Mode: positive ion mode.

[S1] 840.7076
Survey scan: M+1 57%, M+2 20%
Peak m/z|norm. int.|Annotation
67.055|60|C5H7+
81.070|100|C6H9+
95.086|86|C7H11+
109.102|53|C8H13+
121.102|47|C9H13+
123.117|38|C9H15+
257.211|41|C15H29O3+
519.442|100|C33H59O4+
543.446|40|C35H59O4+
573.491|53|C37H65O4+
Which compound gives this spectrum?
[M+NH4]+ of TG 50:6, C53H90O6 (rule-based lipid annotation). Retention time: 18.7 min. Energy setting: 27.5.

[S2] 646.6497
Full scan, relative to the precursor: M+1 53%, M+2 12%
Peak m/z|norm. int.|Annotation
73.884|4|
91.954|7|
197.082|7|
252.270|14|C17H34N+
264.269|100|C18H34N+
278.285|6|C19H36N+
282.279|18|C18H36NO+
357.376|3|
410.708|3|
561.591|4|
Which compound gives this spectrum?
Cer 18:1;O2/25:0, C43H85NO3, [M+H-H2O]+; ceramide by its class-specific fragments. Retention time: 18.3 min. Energy setting: 27.5.

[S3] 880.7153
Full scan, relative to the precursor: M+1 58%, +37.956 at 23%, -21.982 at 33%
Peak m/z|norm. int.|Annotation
79.875|3|
80.918|4|
91.953|19|
104.108|5|C5H14NO+
126.903|3|
153.851|4|
184.074|100|C5H15NO4P+
256.038|4|
653.654|5|
786.132|6|
What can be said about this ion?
ether phosphatidylcholine; PC O-44:4; C52H98NO7P; [M+H]+. Only the total of carbons and double bonds is known. Retention time: 18.2 min. Energy setting: 27.5.

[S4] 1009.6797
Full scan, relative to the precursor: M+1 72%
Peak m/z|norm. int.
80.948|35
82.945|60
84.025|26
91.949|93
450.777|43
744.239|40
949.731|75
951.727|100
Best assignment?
Unknown. Retention time: 19.4 min. Energy setting: 27.5.

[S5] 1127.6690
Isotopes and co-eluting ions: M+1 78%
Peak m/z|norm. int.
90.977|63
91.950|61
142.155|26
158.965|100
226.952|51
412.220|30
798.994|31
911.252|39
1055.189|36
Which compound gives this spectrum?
No confident match or formula. Retention time: 19.3 min. Energy setting: 27.5.

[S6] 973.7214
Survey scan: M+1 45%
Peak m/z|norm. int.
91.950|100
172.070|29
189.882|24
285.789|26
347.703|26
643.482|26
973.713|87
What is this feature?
Unassigned. Retention time: 19.0 min. Energy setting: 27.5.

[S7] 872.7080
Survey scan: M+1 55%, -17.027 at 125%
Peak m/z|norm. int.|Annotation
86.097|4|
91.952|12|
184.074|100|C5H15NO4P+
Identity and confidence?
phosphatidylcholine; PC 42:1; C50H98NO8P; [M+H]+. Retention time: 18.4 min. Energy setting: 27.5.

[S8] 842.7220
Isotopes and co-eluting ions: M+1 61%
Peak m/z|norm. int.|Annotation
67.055|50|C5H7+
81.070|76|C6H9+
95.086|65|C7H11+
109.102|43|C8H13+
121.102|33|C9H13+
123.117|33|C9H15+
545.458|100|C35H61O4+
571.475|41|C37H63O4+
573.491|39|C37H65O4+
599.503|31|C39H67O4+
What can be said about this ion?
Level 3: TG 50:5 | C53H92O6 | [M+NH4]+. Retention time: 19.1 min. Energy setting: 27.5.

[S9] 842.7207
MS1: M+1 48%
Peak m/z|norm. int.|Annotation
67.055|56|C5H7+
69.070|48|C5H9+
81.070|92|C6H9+
83.086|53|C6H11+
95.086|96|C7H11+
109.102|57|C8H13+
121.102|64|C9H13+
203.180|42|C15H23+
521.459|100|C33H61O4+
575.505|75|C37H67O4+
What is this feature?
[M+NH4]+ of TG 50:5, C53H92O6 (rule-based lipid annotation). Sum composition; the individual chains are not resolved. Retention time: 19.5 min. Energy setting: 27.5.

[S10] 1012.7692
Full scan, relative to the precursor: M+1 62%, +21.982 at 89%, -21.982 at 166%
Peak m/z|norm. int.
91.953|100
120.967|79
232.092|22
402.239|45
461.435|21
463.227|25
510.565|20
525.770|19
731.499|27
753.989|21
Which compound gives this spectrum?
No confident match or formula. Retention time: 18.5 min. Energy setting: 27.5.

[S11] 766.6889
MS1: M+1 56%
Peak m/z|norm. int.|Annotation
57.070|57|C4H9+
71.086|51|C5H11+
81.070|61|C6H9+
91.953|63|
95.086|77|C7H11+
467.412|52|C29H55O4+
493.430|88|C31H57O4+
495.442|92|C31H59O4+
521.456|81|C33H61O4+
549.494|100|C35H65O4+
Best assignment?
Level 3: TG 44:1 | C47H88O6 | [M+NH4]+. Sum composition; the individual chains are not resolved. Retention time: 19.6 min. Energy setting: 27.5.

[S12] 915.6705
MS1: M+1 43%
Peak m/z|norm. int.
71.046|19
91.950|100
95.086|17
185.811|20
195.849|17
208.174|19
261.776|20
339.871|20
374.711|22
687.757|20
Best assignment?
No confident match or formula. Retention time: 19.3 min. Energy setting: 27.5.

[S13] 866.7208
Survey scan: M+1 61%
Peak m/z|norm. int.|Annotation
67.055|67|C5H7+
81.070|100|C6H9+
93.070|45|C7H9+
95.086|95|C7H11+
109.102|67|C8H13+
121.102|51|C9H13+
337.274|68|C21H37O3+
545.458|41|C35H61O4+
569.459|58|C37H61O4+
599.504|72|C39H67O4+
Annotation?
[M+NH4]+ of TG 52:7, C55H92O6 (rule-based lipid annotation). Only the total of carbons and double bonds is known. Retention time: 18.9 min. Energy setting: 27.5.

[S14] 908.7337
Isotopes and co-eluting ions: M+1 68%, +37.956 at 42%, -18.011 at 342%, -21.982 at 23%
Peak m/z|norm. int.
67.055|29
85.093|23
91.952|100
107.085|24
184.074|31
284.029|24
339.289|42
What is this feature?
No confident match or formula. Retention time: 18.5 min. Energy setting: 27.5.

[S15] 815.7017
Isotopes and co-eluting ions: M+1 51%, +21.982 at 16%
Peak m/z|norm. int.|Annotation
86.097|4|C5H12N+
91.948|4|
91.954|6|
184.074|100|C5H15NO4P+
What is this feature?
[M+H]+ of SM 42:1;O2, C47H95N2O6P (rule-based lipid annotation). Retention time: 18.2 min. Energy setting: 27.5.

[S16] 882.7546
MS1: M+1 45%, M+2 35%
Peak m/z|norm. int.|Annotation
67.055|54|C5H7+
81.070|94|C6H9+
93.070|48|C7H9+
95.086|100|C7H11+
109.102|48|C8H13+
121.102|54|C9H13+
135.117|36|C10H15+
561.488|40|C36H65O4+
585.488|37|C38H65O4+
587.503|36|C38H67O4+
Annotation?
Level 3: TG 53:6 | C56H96O6 | [M+NH4]+. Retention time: 19.7 min. Energy setting: 27.5.

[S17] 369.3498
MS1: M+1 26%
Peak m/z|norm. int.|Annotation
81.070|12|C6H9+
95.086|16|C7H11+
109.102|17|C8H13+
135.117|20|C10H15+
147.117|32|C11H15+
149.133|14|C11H17+
161.133|21|C12H17+
175.148|12|C13H19+
243.212|10|C18H27+
369.353|100|C27H45+ (precursor)
What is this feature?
The ion is C27H45+. Likely class: Steroids and steroid derivatives. Retention time: 19.6 min. Energy setting: 27.5.

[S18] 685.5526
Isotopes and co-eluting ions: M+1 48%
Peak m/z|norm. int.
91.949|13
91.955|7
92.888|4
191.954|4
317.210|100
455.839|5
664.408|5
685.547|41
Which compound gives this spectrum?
Unassigned. Retention time: 18.7 min. Energy setting: 27.5.

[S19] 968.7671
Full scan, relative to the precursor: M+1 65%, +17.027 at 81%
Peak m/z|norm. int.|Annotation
67.055|84|C5H7+
79.055|56|C6H7+
81.070|100|C6H9+
91.055|97|C7H7+
93.070|65|C7H9+
95.086|95|C7H11+
105.070|74|C8H9+
119.086|76|C9H11+
131.086|62|C10H11+
133.102|81|C10H13+
Identity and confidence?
[M+NH4]+ of TG 60:12, C63H98O6 (rule-based lipid annotation). Retention time: 19.4 min. Energy setting: 27.5.

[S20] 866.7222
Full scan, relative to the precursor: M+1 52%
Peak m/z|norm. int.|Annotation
67.055|51|C5H7+
81.070|100|C6H9+
93.070|47|C7H9+
95.086|86|C7H11+
109.102|48|C8H13+
121.102|52|C9H13+
133.102|51|C10H13+
313.276|54|C19H37O3+
545.458|53|C35H61O4+
599.506|70|C39H67O4+
Best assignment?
Lipid: TG 52:7 (C55H92O6, [M+NH4]+). Retention time: 19.3 min. Energy setting: 27.5.

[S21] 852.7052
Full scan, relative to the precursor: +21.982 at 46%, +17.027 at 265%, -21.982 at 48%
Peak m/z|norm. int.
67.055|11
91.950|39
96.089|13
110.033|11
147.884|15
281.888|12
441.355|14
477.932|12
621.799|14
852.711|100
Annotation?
Unassigned. Retention time: 19.8 min. Energy setting: 27.5.

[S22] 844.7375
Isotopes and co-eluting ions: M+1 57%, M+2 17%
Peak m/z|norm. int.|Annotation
67.055|32|C5H7+
71.086|21|C5H11+
81.070|56|C6H9+
95.086|58|C7H11+
109.101|29|C8H13+
123.117|32|C9H15+
547.474|100|C35H63O4+
571.476|19|C37H63O4+
575.507|25|C37H67O4+
599.503|40|C39H67O4+
What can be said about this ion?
[M+NH4]+ of TG 50:4, C53H94O6 (rule-based lipid annotation). Retention time: 19.9 min. Energy setting: 27.5.

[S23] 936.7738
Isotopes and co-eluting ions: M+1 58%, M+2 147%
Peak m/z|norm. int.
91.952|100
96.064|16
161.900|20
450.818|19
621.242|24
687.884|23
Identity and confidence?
Unassigned. Retention time: 19.6 min. Energy setting: 27.5.

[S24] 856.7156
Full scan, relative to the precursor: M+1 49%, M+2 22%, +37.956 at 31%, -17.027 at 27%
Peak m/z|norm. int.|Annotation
91.950|9|
91.955|4|
184.074|100|C5H15NO4P+
Best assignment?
ether phosphatidylcholine; PC O-42:2; C50H98NO7P; [M+H]+. Retention time: 18.3 min. Energy setting: 27.5.

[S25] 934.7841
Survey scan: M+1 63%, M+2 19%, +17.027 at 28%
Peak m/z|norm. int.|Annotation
67.055|57|C5H7+
81.070|86|C6H9+
83.086|40|C6H11+
91.952|53|
93.070|42|C7H9+
95.086|100|C7H11+
109.102|47|C8H13+
121.102|55|C9H13+
135.117|41|C10H15+
587.506|88|C38H67O4+
Best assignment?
Lipid: TG 57:8 (C60H100O6, [M+NH4]+). Only the total of carbons and double bonds is known. Retention time: 20.1 min. Energy setting: 27.5.

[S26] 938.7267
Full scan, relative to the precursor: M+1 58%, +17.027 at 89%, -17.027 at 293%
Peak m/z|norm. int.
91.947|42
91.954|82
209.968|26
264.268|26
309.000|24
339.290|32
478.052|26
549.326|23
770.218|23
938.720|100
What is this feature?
No annotation. Retention time: 19.7 min. Energy setting: 27.5.

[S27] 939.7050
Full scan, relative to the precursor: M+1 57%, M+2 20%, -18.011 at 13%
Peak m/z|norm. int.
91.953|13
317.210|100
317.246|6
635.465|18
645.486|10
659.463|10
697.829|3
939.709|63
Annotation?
Unassigned. Retention time: 18.3 min. Energy setting: 27.5.

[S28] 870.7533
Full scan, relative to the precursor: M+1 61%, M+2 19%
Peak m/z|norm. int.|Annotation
67.055|45|C5H7+
81.070|77|C6H9+
93.070|51|C7H9+
95.086|80|C7H11+
109.102|48|C8H13+
121.102|48|C9H13+
163.149|42|C12H19+
573.490|49|C37H65O4+
575.506|100|C37H67O4+
597.490|56|C39H65O4+
Which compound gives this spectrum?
Lipid: TG 52:5 (C55H96O6, [M+NH4]+). Retention time: 20.0 min. Energy setting: 27.5.

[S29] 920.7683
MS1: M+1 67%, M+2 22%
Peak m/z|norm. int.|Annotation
67.055|71|C5H7+
81.070|100|C6H9+
93.070|36|C7H9+
95.086|89|C7H11+
109.102|39|C8H13+
133.101|36|C10H13+
203.180|36|C15H23+
337.275|50|C21H37O3+
599.507|40|C39H67O4+
600.509|75|
What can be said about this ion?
triacylglycerol; TG 56:8; C59H98O6; [M+NH4]+. Retention time: 19.7 min. Energy setting: 27.5.

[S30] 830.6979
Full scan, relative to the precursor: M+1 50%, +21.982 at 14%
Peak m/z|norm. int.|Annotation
78.079|4|
79.029|4|
91.948|8|
91.954|10|
184.074|100|C5H15NO4P+
215.758|4|
541.205|4|
Best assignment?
ether phosphatidylcholine; PC O-40:1; C48H96NO7P; [M+H]+. Retention time: 18.3 min. Energy setting: 27.5.

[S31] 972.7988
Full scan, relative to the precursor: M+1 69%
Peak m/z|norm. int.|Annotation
81.070|87|C6H9+
91.055|61|C7H7+
93.070|64|C7H9+
95.086|100|C7H11+
119.086|66|C9H11+
121.102|64|C9H13+
133.102|53|C10H13+
203.180|49|C15H23+
339.290|54|C21H39O3+
651.538|47|C43H71O4+
What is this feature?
triacylglycerol; TG 60:10; C63H102O6; [M+NH4]+. Only the total of carbons and double bonds is known. Retention time: 20.1 min. Energy setting: 27.5.

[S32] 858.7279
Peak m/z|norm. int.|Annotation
91.950|40|
119.036|9|
184.074|100|C5H15NO4P+
333.857|11|
416.929|9|
447.156|11|
481.963|9|
721.921|12|
730.530|9|
824.869|11|
Best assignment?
ether phosphatidylcholine; PC O-42:1; C50H100NO7P; [M+H]+. Retention time: 19.4 min. Energy setting: 27.5.

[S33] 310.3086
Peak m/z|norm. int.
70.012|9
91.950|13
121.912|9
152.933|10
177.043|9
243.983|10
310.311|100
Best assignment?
Unassigned. Retention time: 19.5 min. Energy setting: 27.5.

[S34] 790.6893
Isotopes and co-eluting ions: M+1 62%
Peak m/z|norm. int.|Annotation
67.055|27|C5H7+
81.070|43|C6H9+
91.953|45|
95.086|46|C7H11+
97.101|31|C7H13+
109.102|46|C8H13+
123.117|30|C9H15+
493.427|100|C31H57O4+
519.441|66|C33H59O4+
573.494|54|C37H65O4+
What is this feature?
[M+NH4]+ of TG 46:3, C49H88O6 (rule-based lipid annotation). Retention time: 18.9 min. Energy setting: 27.5.

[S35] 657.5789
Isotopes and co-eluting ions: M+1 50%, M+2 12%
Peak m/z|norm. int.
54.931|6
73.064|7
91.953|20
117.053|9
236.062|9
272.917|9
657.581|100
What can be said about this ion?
No annotation. Retention time: 18.0 min. Energy setting: 27.5.

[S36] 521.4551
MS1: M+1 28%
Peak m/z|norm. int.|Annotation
57.070|73|C4H9+
67.055|39|C5H7+
69.070|42|C5H9+
71.086|56|C5H11+
81.070|67|C6H9+
83.086|50|C6H11+
95.086|100|C7H11+
97.101|48|C7H13+
109.102|66|C8H13+
521.456|62|C33H61O4+ (precursor)
Best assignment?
Ion C33H61O4+, likely [M+H-H2O]+ of C33H62O5; structure open. Likely class: Glycerolipids. Retention time: 19.6 min. Energy setting: 27.5.

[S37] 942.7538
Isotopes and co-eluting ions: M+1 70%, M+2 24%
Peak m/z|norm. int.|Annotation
67.055|74|C5H7+
81.070|100|C6H9+
91.054|80|C7H7+
93.070|85|C7H9+
95.086|99|C7H11+
105.070|52|C8H9+
119.086|86|C9H11+
121.101|61|C9H13+
133.102|59|C10H13+
203.180|79|C15H23+
Which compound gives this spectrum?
Ion C61H100NO6+, likely [M+NH4]+ of C61H96O6; structure open. Likely class: Glycerolipids. Retention time: 19.0 min. Energy setting: 27.5.

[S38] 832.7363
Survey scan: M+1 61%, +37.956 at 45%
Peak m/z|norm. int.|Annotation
67.055|30|C5H7+
71.086|32|C5H11+
81.070|66|C6H9+
83.086|36|C6H11+
95.086|92|C7H11+
109.102|46|C8H13+
121.102|38|C9H13+
535.474|100|C34H63O4+
561.488|62|C36H65O4+
573.487|45|C37H65O4+
Best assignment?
triacylglycerol; TG 49:3; C52H94O6; [M+NH4]+. Retention time: 20.1 min. Energy setting: 27.5.

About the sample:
Source: Mus musculus
MS platform: Thermo Q Exactive Orbitrap
Study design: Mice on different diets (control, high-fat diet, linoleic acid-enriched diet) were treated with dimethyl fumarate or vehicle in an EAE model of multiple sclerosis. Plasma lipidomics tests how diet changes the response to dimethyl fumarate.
Medium: high-fat diet
Material: blood plasma
Treatment: dimethyl fumarate
Run details: diet: HFD; sample source: Plasma
Title: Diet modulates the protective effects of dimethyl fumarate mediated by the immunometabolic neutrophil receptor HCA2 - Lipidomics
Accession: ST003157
